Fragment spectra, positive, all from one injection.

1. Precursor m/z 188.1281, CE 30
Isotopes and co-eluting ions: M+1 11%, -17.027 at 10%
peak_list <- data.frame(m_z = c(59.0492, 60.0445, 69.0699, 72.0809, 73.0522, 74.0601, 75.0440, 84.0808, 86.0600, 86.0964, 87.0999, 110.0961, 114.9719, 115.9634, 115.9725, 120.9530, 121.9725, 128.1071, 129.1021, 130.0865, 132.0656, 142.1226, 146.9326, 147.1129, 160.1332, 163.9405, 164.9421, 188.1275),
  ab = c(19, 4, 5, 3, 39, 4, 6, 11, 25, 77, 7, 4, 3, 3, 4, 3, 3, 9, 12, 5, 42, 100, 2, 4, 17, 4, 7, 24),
  label = c("C3H7O+", NA, "C5H9+", NA, NA, NA, "C3H7O2+", "C5H10N+", "C4H8NO+", "C5H12N+", NA, NA, NA, NA, NA, NA, NA, "C7H14NO+", NA, "C6H12NO2+", "C5H10NO3+", "C8H16NO+", NA, NA, "C8H18NO2+", NA, NA, "C9H18NO3+ (precursor)"))
Best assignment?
The ion is C9H18NO3+. (p = 0.99). It comes off at 117 s.
Ranked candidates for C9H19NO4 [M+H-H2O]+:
  CC(C)CC(NC(C)C(O)O)C(=O)O, p=15%
  CCC(C)C(NC(C)C(O)O)C(=O)O, p=3%
  other, p=82%

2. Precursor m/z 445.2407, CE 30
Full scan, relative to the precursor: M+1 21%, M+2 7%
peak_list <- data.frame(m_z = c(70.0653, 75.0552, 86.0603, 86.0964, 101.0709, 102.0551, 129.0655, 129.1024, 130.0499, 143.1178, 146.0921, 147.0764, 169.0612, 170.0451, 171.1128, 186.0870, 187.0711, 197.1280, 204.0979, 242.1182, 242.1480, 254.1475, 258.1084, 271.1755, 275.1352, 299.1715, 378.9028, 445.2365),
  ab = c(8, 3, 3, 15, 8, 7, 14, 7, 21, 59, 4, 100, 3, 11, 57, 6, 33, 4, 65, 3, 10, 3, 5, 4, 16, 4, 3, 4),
  label = c("C4H8N+", NA, NA, "C5H12N+", "C4H9N2O+", "C4H8NO2+", "C5H9N2O2+", "C6H13N2O+", "C5H8NO3+", "C7H15N2O+", NA, "C5H11N2O3+", NA, NA, "C8H15N2O2+", "C7H12N3O3+", "C7H11N2O4+", "C10H17N2O2+", "C7H14N3O4+", NA, "C9H18N6O2+•", NA, "C10H16N3O5+", NA, "C10H19N4O5+", NA, NA, "C18H33N6O7+ (precursor)"))
Identity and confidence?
C18H33N6O7+; most likely C18H32N6O7 as [M+H]+. No structure assigned. (p = 1.00). It comes off at 149 s.
Ranked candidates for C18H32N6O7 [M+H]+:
  CCC(C)C(NC(=O)CN)C(=O)NC(C)C(=O)NCC(=O)NC(CCC(N)=O)C(=O)O, p=9%
  CC(C)CC(NC(=O)CN)C(=O)NC(C)C(=O)NCC(=O)NC(CCC(N)=O)C(=O)O (in silico), p=3%
  other, p=88%

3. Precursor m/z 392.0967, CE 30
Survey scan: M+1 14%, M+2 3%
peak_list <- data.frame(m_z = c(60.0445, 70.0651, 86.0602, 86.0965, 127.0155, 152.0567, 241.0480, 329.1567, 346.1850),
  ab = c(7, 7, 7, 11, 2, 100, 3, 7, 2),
  label = c("C2H6NO+", "C4H8N+", "C4H8NO+", "C5H12N+", NA, "C5H6N5O+", NA, NA, NA))
Best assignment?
C12H19N5O8P+; most likely C12H18N5O8P as [M+H]+. No structure assigned. (p = 0.96). It comes off at 153 s.
Ranked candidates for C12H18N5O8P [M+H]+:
  CCOP(=O)(O)OC1C(CO)OC(n2cnc3c(=O)[nH]c(N)nc32)C1O, p=45%
  CCOP(=O)(O)OCC1OC(n2cnc3c(=O)[nH]c(N)nc32)C(O)C1O (in silico), p=7%
  other, p=48%

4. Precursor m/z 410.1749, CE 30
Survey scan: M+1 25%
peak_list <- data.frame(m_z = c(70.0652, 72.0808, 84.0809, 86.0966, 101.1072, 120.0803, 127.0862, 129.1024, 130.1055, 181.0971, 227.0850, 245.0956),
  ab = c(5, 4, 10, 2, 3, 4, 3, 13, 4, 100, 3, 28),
  label = c("C4H8N+", NA, "C5H10N+", NA, NA, NA, NA, "C6H13N2O+", NA, "C9H13N2O2+", NA, NA))
Annotation?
C19H28N3O5S+; most likely C19H27N3O5S as [M+H]+. No structure assigned. (p = 0.92). It comes off at 123 s.
Ranked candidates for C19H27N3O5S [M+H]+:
  CS(=O)CCC(NC(=O)C1CCCN1)C(=O)NC(Cc1ccccc1)C(=O)O (in silico), p=15%
  CS(=O)CCC(N)C(=O)N1CCCC1C(=O)NC(Cc1ccccc1)C(=O)O (in silico), p=5%
  other, p=80%

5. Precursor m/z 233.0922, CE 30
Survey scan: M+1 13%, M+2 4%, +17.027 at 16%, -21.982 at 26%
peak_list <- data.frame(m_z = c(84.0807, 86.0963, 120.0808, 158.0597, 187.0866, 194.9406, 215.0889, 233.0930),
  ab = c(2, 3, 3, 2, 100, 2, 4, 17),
  label = c(NA, NA, NA, NA, "C11H11N2O+", NA, NA, "C12H13N2O3+ (precursor)"))
Identity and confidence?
The ion is C12H13N2O3+. (p = 1.00). It comes off at 139 s.

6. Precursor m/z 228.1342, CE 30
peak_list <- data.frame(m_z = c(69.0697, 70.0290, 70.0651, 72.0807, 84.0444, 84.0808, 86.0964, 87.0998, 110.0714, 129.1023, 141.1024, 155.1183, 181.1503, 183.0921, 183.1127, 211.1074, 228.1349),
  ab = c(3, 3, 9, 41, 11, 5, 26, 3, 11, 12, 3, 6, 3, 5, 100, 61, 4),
  label = c(NA, NA, "C4H8N+", "C4H10N+", "C4H6NO+", "C5H10N+", "C5H12N+", NA, "C5H8N3+", "C6H13N2O+", NA, "C8H15N2O+", NA, NA, "C9H15N2O2+", "C10H15N2O3+", "C10H18N3O3+ (precursor)"))
Which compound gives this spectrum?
The ion is C10H18N3O3+. (p = 0.99). It comes off at 134 s.

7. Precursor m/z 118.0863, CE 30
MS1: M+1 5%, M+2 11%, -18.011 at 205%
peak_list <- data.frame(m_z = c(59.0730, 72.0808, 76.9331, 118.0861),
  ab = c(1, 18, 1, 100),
  label = c(NA, "C4H10N+", NA, "C5H12NO2+ (precursor)"))
Annotation?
The ion is C5H12NO2+. Likely class: Carboxylic acids and derivatives. Possibly formed in the source. (p = 0.99). It comes off at 152 s.

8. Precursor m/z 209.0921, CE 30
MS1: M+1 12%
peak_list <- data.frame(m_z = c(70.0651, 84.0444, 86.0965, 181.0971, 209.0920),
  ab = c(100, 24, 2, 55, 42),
  label = c("C4H8N+", "C4H6NO+", NA, "C9H13N2O2+", "C10H13N2O3+ (precursor)"))
Which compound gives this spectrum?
The ion is C10H13N2O3+. (p = 1.00). It comes off at 158 s.

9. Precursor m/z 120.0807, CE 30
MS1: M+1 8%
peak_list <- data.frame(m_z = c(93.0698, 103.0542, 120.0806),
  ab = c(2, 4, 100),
  label = c("C7H9+", "C8H7+", "C8H10N+ (precursor)"))
Best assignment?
The ion is C8H10N+. Possibly formed in the source. (p = 1.00). It comes off at 127 s.

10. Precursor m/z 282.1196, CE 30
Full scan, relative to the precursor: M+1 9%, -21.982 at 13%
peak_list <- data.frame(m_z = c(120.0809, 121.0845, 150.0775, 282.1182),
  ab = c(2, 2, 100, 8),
  label = c(NA, NA, "C6H8N5+", "C11H16N5O4+ (precursor)"))
What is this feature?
The ion is C11H16N5O4+. (p = 0.99). It comes off at 117 s.

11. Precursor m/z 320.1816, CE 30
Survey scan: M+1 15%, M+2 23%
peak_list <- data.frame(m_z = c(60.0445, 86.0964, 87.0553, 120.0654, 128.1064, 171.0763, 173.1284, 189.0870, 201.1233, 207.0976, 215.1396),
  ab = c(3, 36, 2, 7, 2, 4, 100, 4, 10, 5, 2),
  label = c(NA, "C5H12N+", NA, "C4H10NO3+", NA, NA, "C8H17N2O2+", NA, "C9H17N2O3+", "C7H15N2O5+", NA))
What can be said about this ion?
C13H26N3O6+; most likely C13H25N3O6 as [M+H]+. No structure assigned. (p = 0.98). It comes off at 123 s.
Ranked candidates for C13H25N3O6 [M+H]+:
  Ser-Ile-Thr, CCC(C)C(NC(=O)C(N)CO)C(=O)NC(C(=O)O)C(C)O, p=43%
  Ser-Leu-Thr, CC(C)CC(NC(=O)C(N)CO)C(=O)NC(C(=O)O)C(C)O, p=7%
  other, p=50%

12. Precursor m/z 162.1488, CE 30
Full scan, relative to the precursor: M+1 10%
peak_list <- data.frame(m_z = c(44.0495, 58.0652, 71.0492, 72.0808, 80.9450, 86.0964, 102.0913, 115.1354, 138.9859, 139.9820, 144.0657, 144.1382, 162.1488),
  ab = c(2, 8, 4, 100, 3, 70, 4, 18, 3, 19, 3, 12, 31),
  label = c(NA, "C3H8N+", NA, "C4H10N+", NA, "C5H12N+", NA, NA, NA, NA, NA, "C8H18NO+", "C8H20NO2+ (precursor)"))
What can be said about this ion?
The ion is C8H20NO2+. (p = 0.94). It comes off at 147 s.

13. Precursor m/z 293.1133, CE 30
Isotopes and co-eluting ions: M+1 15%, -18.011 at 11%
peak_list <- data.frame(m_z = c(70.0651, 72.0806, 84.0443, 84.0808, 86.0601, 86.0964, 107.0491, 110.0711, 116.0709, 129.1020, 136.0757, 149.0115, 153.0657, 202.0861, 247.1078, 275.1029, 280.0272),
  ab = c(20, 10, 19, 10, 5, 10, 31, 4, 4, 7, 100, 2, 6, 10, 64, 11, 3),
  label = c("C4H8N+", "C4H10N+", "C4H6NO+", "C5H10N+", "C4H8NO+", "C5H12N+", "C7H7O+", NA, "C5H10NO2+", "C6H13N2O+", "C8H10NO+", NA, "C7H9N2O2+", "C12H12NO2+", "C13H15N2O3+", "C14H15N2O4+", NA))
Best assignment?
C14H17N2O5+; most likely C14H16N2O5 as [M+H]+. No structure assigned. Likely class: Carboxylic acids and derivatives. (p = 0.96). It comes off at 156 s.
Ranked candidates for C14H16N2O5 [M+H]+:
  O=C(O)CCC1NC(=O)C(Cc2ccc(O)cc2)NC1=O (in silico), p=14%
  other, p=86%

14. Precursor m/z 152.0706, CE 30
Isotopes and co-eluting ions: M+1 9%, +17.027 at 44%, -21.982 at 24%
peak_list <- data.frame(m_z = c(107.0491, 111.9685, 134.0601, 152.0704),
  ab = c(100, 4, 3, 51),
  label = c("C7H7O+", NA, NA, "C8H10NO2+ (precursor)"))
Which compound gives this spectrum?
The ion is C8H10NO2+. (p = 1.00). It comes off at 148 s.

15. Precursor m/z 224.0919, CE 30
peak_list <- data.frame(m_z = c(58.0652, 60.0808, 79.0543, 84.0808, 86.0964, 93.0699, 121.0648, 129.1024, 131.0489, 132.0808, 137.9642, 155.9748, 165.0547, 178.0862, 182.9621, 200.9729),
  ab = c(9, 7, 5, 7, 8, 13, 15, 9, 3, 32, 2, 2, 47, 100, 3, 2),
  label = c("C3H8N+", "C3H10N+", "C6H7+", "C5H10N+", NA, "C7H9+", "C8H9O+", NA, NA, "C9H10N+", NA, NA, "C9H9O3+", "C10H12NO2+", NA, NA))
Annotation?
C11H14NO4+; most likely C11H13NO4 as [M+H]+. No structure assigned. (p = 0.96). It comes off at 142 s.

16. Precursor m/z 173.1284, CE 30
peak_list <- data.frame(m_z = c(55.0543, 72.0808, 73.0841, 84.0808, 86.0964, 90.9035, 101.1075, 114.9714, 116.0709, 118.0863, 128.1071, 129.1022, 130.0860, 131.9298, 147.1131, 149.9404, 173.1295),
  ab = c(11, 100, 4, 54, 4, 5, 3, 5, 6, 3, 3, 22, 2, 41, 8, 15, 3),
  label = c("C4H7+", "C4H10N+", NA, "C5H10N+", "C5H12N+", NA, NA, NA, "C5H10NO2+", NA, NA, "C6H13N2O+", NA, NA, "C6H15N2O2+", NA, "C8H17N2O2+ (precursor)"))
What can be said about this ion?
The ion is C8H17N2O2+. Possibly formed in the source. (p = 1.00). It comes off at 157 s.

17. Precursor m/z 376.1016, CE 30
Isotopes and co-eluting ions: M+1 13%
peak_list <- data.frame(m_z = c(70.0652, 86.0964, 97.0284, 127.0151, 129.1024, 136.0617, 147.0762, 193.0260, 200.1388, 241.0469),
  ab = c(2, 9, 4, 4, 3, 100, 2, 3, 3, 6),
  label = c(NA, "C5H12N+", "C5H5O2+", NA, NA, "C5H6N5+", NA, NA, NA, "C7H14O7P+"))
What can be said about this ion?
C12H19N5O7P+; most likely C12H18N5O7P as [M+H]+. No structure assigned. (p = 0.98). It comes off at 122 s.
Ranked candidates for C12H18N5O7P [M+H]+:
  CCOP(=O)(O)OC1C(O)C(CO)OC1n1cnc2c(N)ncnc21 (in silico), p=14%
  CCOP(=O)(O)OC1C(CO)OC(n2cnc3c(N)ncnc32)C1O (in silico), p=7%
  other, p=79%

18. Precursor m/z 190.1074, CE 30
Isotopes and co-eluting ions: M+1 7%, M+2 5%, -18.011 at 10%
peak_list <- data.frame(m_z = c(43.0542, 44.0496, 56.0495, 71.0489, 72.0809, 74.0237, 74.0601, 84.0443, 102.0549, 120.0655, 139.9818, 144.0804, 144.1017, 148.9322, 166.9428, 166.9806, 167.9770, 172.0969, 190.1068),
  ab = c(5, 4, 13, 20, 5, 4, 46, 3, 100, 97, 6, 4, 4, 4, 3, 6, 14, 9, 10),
  label = c("C3H7+", NA, "C3H6N+", "C4H7O+", "C4H10N+", "C2H4NO2+", "C3H8NO+", NA, "C4H8NO2+", "C4H10NO3+", NA, NA, NA, NA, NA, NA, NA, "C8H14NO3+", "C8H16NO4+ (precursor)"))
What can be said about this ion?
The ion is C8H16NO4+. (p = 1.00). It comes off at 131 s.

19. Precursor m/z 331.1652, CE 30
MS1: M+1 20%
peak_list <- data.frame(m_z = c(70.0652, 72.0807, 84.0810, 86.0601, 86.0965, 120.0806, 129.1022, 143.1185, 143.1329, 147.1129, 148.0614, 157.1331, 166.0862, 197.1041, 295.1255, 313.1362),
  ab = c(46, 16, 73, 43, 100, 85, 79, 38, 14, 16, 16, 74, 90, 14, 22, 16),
  label = c("C4H8N+", "C4H10N+", "C5H10N+", "C4H8NO+", "C5H12N+", "C8H10N+", "C6H13N2O+", "C7H15N2O+", NA, "C6H15N2O2+", NA, "C8H17N2O+", "C9H12NO2+", "C10H15NO3+•", NA, NA))
Best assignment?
The ion is C18H23N2O4+. (p = 0.92). It comes off at 125 s.

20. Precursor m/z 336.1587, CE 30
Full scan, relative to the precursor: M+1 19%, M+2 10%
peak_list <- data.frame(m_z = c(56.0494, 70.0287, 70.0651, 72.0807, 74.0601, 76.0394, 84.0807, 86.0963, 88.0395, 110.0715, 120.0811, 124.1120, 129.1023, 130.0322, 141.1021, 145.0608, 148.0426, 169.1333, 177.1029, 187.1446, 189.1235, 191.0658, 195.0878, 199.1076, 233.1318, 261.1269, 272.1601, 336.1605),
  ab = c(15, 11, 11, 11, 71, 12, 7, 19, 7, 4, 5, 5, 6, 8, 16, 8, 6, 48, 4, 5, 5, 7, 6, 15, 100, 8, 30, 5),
  label = c("C3H6N+", "C3H4NO+", "C4H8N+", "C4H10N+", "C3H8NO+", "C2H6NO2+", "C5H10N+", "C5H12N+", "C3H6NO2+", "C5H8N3+", "C8H10N+", "C8H14N+", "C6H13N2O+", "C5H8NOS+", "C7H13N2O+", "C5H9N2O3+", "C5H10NO2S+", "C9H17N2O+", NA, "C9H19N2O2+", "C8H17N2O3+", "C6H11N2O5+", NA, "C9H15N2O3+", "C10H21N2O2S+", "C11H21N2O3S+", "C12H22N3O4+", "C13H26N3O5S+ (precursor)"))
What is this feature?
C13H26N3O5S+; most likely C13H25N3O5S as [M+H]+. No structure assigned. (p = 0.99). It comes off at 148 s.
Ranked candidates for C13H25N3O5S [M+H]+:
  CC(C)CC(NC(=O)C(N)CCS(C)=O)C(=O)NCC(=O)O (in silico), p=8%
  CCC(C)C(NC(=O)C(N)CCS(C)=O)C(=O)NCC(=O)O (in silico), p=3%
  other, p=89%

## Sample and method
Sample origin: Lacticaseibacillus casei
Instrument: Thermo Orbitrap Exploris 120
Method: positive ion mode, reversed phase
Material: bacterial cells
Medium: MRS
Genotype: wild type
Time: 2 hours
Treatment: hydrogen peroxide oxidative stress
Dose: 1.5 mM
Study: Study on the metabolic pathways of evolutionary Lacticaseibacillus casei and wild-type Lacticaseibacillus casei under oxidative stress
